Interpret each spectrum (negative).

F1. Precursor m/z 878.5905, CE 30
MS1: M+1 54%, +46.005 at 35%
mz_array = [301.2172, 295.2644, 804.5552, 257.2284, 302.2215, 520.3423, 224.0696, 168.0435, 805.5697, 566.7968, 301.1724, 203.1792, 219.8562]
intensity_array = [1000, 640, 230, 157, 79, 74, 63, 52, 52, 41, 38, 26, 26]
ion = ["C20H29O2-", "C19H35O2-", "C46H79NO8P-", "C19H29-", "", "C26H51NO7P-", "C7H15NO5P-", "C4H11NO4P-", "", "", "", "", ""]
Which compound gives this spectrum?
Level 3: PC 19:1_20:5 | C47H82NO8P | [M+CH3COO]-. Retention time: 679 s.

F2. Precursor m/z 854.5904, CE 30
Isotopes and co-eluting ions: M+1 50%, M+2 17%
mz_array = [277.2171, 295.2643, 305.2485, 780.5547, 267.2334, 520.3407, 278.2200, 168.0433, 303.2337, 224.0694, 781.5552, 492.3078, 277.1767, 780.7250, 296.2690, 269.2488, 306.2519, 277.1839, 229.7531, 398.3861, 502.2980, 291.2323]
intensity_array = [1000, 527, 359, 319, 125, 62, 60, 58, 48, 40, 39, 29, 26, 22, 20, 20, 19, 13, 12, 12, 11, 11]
ion = ["C18H29O2-", "C19H35O2-", "C20H33O2-", "C44H79NO8P-", "C17H31O2-", "C26H51NO7P-", "", "C4H11NO4P-", "C20H31O2-", "", "", "", "", "", "", "", "", "", "", "", "", ""]
What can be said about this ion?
phosphatidylcholine; PC 18:3_19:1; C45H82NO8P; [M+CH3COO]-. Retention time: 682 s.

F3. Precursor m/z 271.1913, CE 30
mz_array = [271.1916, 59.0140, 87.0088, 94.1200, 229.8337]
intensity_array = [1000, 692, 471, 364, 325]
ion = ["C15H27O4- precursor", "C2H3O2-", "C3H3O3-", "", ""]
What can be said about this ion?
Ion formula C15H27O4-; adduct and structure open. Confidence 0.98. Retention time: 681 s.

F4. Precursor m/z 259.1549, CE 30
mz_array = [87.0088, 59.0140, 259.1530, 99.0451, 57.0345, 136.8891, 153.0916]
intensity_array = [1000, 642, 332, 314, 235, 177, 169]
ion = ["C3H3O3-", "C2H3O2-", "C13H23O5- precursor", "C5H7O2-", "C3H5O-", "", "C9H13O2-"]
What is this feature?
Ion formula C13H23O5-; adduct and structure open. Confidence 0.99. Retention time: 681 s.

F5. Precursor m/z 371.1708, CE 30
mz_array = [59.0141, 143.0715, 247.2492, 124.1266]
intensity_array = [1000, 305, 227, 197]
ion = ["C2H3O2-", "C7H11O3-", "", ""]
What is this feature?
Ion formula C18H27O8-; adduct and structure open. Confidence 0.90. Retention time: 677 s.

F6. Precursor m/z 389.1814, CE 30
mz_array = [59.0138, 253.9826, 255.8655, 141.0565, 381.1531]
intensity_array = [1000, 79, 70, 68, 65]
ion = ["C2H3O2-", "", "", "C7H9O3-", ""]
Annotation?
Ion formula C18H29O9-; adduct and structure open. Confidence 0.94. Retention time: 679 s.

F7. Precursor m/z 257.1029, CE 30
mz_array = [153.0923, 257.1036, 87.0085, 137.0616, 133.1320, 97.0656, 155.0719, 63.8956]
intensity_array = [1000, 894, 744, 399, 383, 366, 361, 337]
ion = ["C9H13O2-", "C12H17O6- precursor", "C3H3O3-", "C8H9O2-", "", "C6H9O-", "C8H11O3-", ""]
Best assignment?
Ion formula C12H17O6-; adduct and structure open. Confidence 0.98. Retention time: 677 s.

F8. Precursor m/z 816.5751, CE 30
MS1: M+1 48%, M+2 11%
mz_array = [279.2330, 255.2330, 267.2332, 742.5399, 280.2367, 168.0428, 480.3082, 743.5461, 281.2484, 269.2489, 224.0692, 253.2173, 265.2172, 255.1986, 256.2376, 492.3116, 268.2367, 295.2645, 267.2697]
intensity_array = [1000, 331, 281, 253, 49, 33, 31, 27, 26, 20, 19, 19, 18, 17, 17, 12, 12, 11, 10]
ion = ["C18H31O2-", "C16H31O2-", "C17H31O2-", "C41H77NO8P-", "", "", "", "", "", "", "", "", "", "", "", "", "", "", ""]
Which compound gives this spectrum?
phosphatidylcholine; PC 34:2; C42H80NO8P; [M+CH3COO]-. Retention time: 680 s.

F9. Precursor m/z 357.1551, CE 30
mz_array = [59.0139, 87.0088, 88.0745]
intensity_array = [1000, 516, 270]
ion = ["C2H3O2-", "C3H3O3-", ""]
Annotation?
Ion formula C17H25O8-; adduct and structure open. Confidence 0.91. Retention time: 681 s.

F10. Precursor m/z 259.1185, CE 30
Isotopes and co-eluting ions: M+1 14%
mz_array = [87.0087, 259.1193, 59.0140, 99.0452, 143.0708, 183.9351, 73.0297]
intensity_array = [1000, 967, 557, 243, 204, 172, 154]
ion = ["C3H3O3-", "C12H19O6- precursor", "C2H3O2-", "C5H7O2-", "C7H11O3-", "", "C3H5O2-"]
What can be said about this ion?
Ion formula C12H19O6-; adduct and structure open. Confidence 1.00. Retention time: 677 s.

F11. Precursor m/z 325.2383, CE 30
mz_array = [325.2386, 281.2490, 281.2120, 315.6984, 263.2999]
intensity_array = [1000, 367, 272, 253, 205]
ion = ["C19H33O4- precursor", "C18H33O2-", "C17H29O3-", "", ""]
What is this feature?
Ion formula C19H33O4-; adduct and structure open. Confidence 0.94. Retention time: 677 s.

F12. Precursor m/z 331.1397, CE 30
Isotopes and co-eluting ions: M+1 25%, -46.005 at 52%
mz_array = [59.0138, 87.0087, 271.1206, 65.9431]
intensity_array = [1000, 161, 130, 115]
ion = ["C2H3O2-", "C3H3O3-", "", ""]
Annotation?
Ion formula C15H23O8-; adduct and structure open. Confidence 0.99. Retention time: 679 s.

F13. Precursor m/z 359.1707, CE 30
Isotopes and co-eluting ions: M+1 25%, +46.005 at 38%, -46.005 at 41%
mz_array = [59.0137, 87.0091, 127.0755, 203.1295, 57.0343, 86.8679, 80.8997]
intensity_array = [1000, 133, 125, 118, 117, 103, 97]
ion = ["C2H3O2-", "C3H3O3-", "C7H11O2-", "C10H19O4-", "C3H5O-", "", ""]
Annotation?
Ion formula C17H27O8-; adduct and structure open. Confidence 0.99. Retention time: 682 s.

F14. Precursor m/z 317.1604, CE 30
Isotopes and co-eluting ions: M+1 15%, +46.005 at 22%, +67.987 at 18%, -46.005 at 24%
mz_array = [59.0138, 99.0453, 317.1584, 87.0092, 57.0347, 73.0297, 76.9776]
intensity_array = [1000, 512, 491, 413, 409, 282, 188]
ion = ["C2H3O2-", "C5H7O2-", "C15H25O7- precursor", "C3H3O3-", "C3H5O-", "C3H5O2-", ""]
What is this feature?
Ion formula C15H25O7-; adduct and structure open. Confidence 0.92. Retention time: 677 s.

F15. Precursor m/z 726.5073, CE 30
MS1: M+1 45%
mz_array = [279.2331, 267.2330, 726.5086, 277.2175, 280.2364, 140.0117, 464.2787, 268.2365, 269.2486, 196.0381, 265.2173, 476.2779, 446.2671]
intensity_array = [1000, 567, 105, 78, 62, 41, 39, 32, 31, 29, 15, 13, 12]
ion = ["C18H31O2-", "C17H31O2-", "C40H73NO8P- precursor", "C18H29O2-", "", "C2H7NO4P-", "", "", "", "", "", "", ""]
Best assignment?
Fragments are those of a phosphatidylethanolamine. Mass fits PE 17:1_18:2, C40H74NO8P, as [M-H]-. Retention time: 677 s.

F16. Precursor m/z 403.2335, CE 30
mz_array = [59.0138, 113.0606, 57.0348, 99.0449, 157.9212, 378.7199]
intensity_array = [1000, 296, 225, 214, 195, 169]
ion = ["C2H3O2-", "C6H9O2-", "C3H5O-", "C5H7O2-", "", ""]
What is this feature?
Ion formula C20H35O8-; adduct and structure open. Confidence 0.99. Retention time: 678 s.

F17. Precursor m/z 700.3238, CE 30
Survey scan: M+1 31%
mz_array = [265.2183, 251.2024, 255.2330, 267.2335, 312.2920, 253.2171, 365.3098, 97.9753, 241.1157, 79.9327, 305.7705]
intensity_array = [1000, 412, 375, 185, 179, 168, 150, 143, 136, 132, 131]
ion = ["C10H29N6S-", "", "C16H31O2-", "C17H31O2-", "", "C16H29O2-", "", "", "C12H15F2N2O-", "", ""]
Which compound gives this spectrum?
C38H44F2N7O2S- fits the precursor and fragments; [M-H]- of C38H45F2N7O2S. Structure not assigned. Retention time: 676 s.

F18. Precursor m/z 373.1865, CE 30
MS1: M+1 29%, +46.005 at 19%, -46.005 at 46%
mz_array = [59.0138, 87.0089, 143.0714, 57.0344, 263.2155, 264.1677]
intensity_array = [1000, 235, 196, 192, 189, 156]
ion = ["C2H3O2-", "C3H3O3-", "C7H11O3-", "C3H5O-", "", ""]
Best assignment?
Ion formula C18H29O8-; adduct and structure open. Confidence 0.98. Retention time: 680 s.

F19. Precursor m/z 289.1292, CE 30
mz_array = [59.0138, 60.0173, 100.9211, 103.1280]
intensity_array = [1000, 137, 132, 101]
ion = ["C2H3O2-", "", "", ""]
Annotation?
Ion formula C13H21O7-; adduct and structure open. Confidence 0.92. Retention time: 680 s.

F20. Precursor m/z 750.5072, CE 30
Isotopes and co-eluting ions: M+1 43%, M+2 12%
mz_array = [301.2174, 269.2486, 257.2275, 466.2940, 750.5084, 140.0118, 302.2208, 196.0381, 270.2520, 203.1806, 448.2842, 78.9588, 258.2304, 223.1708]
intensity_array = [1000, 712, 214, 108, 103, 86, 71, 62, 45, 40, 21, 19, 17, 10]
ion = ["C20H29O2-", "C17H33O2-", "C19H29-", "C22H45NO7P-", "C42H73NO8P- precursor", "C2H7NO4P-", "", "C5H11NO5P-", "", "C15H23-", "", "", "", ""]
Annotation?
[M-H]- of PE 17:0_20:5, C42H74NO8P (rule-based lipid annotation). Retention time: 682 s.

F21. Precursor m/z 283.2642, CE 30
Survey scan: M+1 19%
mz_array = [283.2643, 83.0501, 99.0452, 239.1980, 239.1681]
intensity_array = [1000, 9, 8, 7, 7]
ion = ["C18H35O2- precursor", "C5H7O-", "C5H7O2-", "", ""]
Identity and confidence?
Ion formula C18H35O2-; adduct and structure open. May be an in-source fragment. Confidence 0.99. Retention time: 679 s.

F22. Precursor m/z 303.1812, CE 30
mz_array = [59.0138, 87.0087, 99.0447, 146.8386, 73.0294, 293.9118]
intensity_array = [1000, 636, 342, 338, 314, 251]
ion = ["C2H3O2-", "C3H3O3-", "C5H7O2-", "", "C3H5O2-", ""]
What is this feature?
Ion formula C15H27O6-; adduct and structure open. Confidence 0.98. Retention time: 678 s.

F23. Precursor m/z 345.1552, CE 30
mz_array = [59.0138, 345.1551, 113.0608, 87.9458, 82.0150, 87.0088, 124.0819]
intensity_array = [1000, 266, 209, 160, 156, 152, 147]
ion = ["C2H3O2-", "C16H25O8- precursor", "C6H9O2-", "", "", "C3H3O3-", ""]
Which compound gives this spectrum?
Ion formula C16H25O8-; adduct and structure open. Confidence 0.97. Retention time: 679 s.

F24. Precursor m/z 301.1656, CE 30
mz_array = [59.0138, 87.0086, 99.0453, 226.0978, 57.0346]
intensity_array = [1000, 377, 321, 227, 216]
ion = ["C2H3O2-", "C3H3O3-", "C5H7O2-", "", "C3H5O-"]
Identity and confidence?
Ion formula C15H25O6-; adduct and structure open. Confidence 0.99. Retention time: 677 s.

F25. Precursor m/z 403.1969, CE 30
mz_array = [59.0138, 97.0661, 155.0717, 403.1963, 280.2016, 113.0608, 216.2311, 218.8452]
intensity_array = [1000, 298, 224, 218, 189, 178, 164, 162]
ion = ["C2H3O2-", "C6H9O-", "C8H11O3-", "C19H31O9- precursor", "", "C6H9O2-", "", ""]
Identity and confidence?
Ion formula C19H31O9-; adduct and structure open. Confidence 0.99. Retention time: 680 s.

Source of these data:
Source: Caenorhabditis elegans
Acquired on: Thermo Orbitrap ID-X Tribrid
This injection: genotype: wild type; time: day 1 adult; method: negative mode lipidomics, C18; material: whole worms (day 1 adults); medium: NGM plates with OP50, 51 mM NaCl; sample source: C.Elegans tissue
Dataset: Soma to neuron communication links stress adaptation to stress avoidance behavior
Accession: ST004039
